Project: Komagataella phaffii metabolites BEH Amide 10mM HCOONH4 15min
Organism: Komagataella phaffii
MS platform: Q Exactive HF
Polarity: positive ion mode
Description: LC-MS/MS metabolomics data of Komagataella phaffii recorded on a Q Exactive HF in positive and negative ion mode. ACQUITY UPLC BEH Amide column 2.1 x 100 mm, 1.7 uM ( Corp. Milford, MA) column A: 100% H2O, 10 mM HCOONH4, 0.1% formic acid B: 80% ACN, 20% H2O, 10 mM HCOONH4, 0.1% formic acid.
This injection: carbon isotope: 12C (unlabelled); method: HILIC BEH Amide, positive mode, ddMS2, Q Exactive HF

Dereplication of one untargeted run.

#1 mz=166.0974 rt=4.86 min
124.087  99 C6H10N3+ / 125.071  12 C6H9N2O+ / 148.087  6 C8H10N3+ / 166.098  100 precursor
Call: Composition C8H12N3O+; not identified further. (p = 1.00)

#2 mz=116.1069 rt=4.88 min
57.070  3 / 60.045  28 C2H6NO+ / 70.065  100 C4H8N+ / 72.081  4
Call: Composition C6H14NO+; not identified further. (p = 1.00)

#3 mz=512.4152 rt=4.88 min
71.085  5 C5H11+ / 85.101  4 C6H13+ / 89.060  100 C4H9O2+ / 107.070  4 / 117.873  3 / 130.086  3 / 133.086  79 C6H13O3+ / 177.112  13 C8H17O4+ / 180.003  3 / 283.175  3 / 303.226  15 / 327.200  5 / 381.372  3 / 507.739  3
Call: Likely formula C26H54O8 ([M+NH4]+, ion C26H58NO8+). (p = 0.92).
Possible structures for C26H54O8 [M+NH4]+ (probability): Dodecylheptaglycol, CCCCCCCCCCCCOCCOCCOCCOCCOCCOCCOCCO 0.16; CCCCCCCCCCC(C)OCCOCCOCCOCCOCCOCCOCCO (in silico) 0.04; other 0.80

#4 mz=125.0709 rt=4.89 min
50.902  2 / 59.004  2 / 71.035  2 / 83.060  4 C4H7N2+ / 84.044  40 C4H6NO+ / 87.969  2 / 125.071  100 precursor
Call: Composition C6H9N2O+; not identified further. (p = 0.98)

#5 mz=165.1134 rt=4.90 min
59.061  45 C2H7N2+ / 65.896  6 / 83.060  80 C4H7N2+ / 107.060  55 C6H7N2+ / 118.894  6 / 121.007  6 / 124.087  100 C6H10N3+ / 148.087  65 C8H10N3+ / 165.114  70 precursor
Call: Composition C8H13N4+; not identified further. (p = 1.00)

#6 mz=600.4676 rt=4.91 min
89.060  100 C4H9O2+ / 130.086  3 / 131.070  3 / 133.086  73 C6H13O3+ / 177.112  12 C8H17O4+ / 254.275  3 / 303.210  15 C23H27+ / 303.232  9 C20H31O2+ / 308.028  4 / 545.472  3
Call: [M+NH4]+ of C30H62O10: Polidocanol, CCCCCCCCCCCCOCCOCCOCCOCCOCCOCCOCCOCCOCCO, or an isomer much like it. (p = 0.90).
Possible structures for C30H62O10 [M+NH4]+ (probability): Polidocanol, CCCCCCCCCCCCOCCOCCOCCOCCOCCOCCOCCOCCOCCO 0.41; other 0.59

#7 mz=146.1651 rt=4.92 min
58.065  6 C3H8N+ / 72.081  100 C4H10N+ / 75.092  7 C3H11N2+ / 97.900  6 / 112.112  26 / 129.138  15 C7H17N2+ / 146.165  8 precursor
Call: [M+H]+, C7H19N3, NCCCCNCCCN, spermidine [level 2]

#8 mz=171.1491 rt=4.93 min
52.899  5 / 52.936  6 / 72.044  26 C3H6NO+ / 89.071  57 C3H9N2O+ / 91.879  7 / 96.101  6 / 103.962  6 / 171.149  100 precursor
Call: Likely formula C9H18N2O ([M+H]+, ion C9H19N2O+). (p = 0.96).
Possible structures for C9H18N2O [M+H]+ (probability): 3-Cyclohexyl-1,1-dimethylurea, CN(C)C(=O)NC1CCCCC1 0.20; other 0.80

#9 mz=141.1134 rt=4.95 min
58.065  7 C3H8N+ / 71.060  5 C3H7N2+ / 85.076  32 C4H9N2+ / 98.071  17 C4H8N3+ / 112.087  73 C5H10N3+ / 141.114  100 precursor
Call: C6H12N4, seen as [M+H]+. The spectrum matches Methenamine, C1N2CN3CN(C2)CN1C3 (MSI level 2).

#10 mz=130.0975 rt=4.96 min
51.074  12 / 55.034  13 / 57.070  56 C4H9+ / 59.061  63 C2H7N2+ / 70.065  22 C4H8N+ / 74.096  100 C4H12N+ / 77.880  14
Call: Composition C5H12N3O+; not identified further. (p = 0.99)

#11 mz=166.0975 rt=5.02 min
124.087  86 C6H10N3+ / 125.071  11 C6H9N2O+ / 148.087  6 C8H10N3+ / 166.098  100 precursor
Call: Composition C8H12N3O+; not identified further. (p = 1.00)

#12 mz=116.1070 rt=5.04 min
54.967  4 / 60.045  25 C2H6NO+ / 70.065  100 C4H8N+ / 78.947  4
Call: Composition C6H14NO+; not identified further. (p = 1.00)
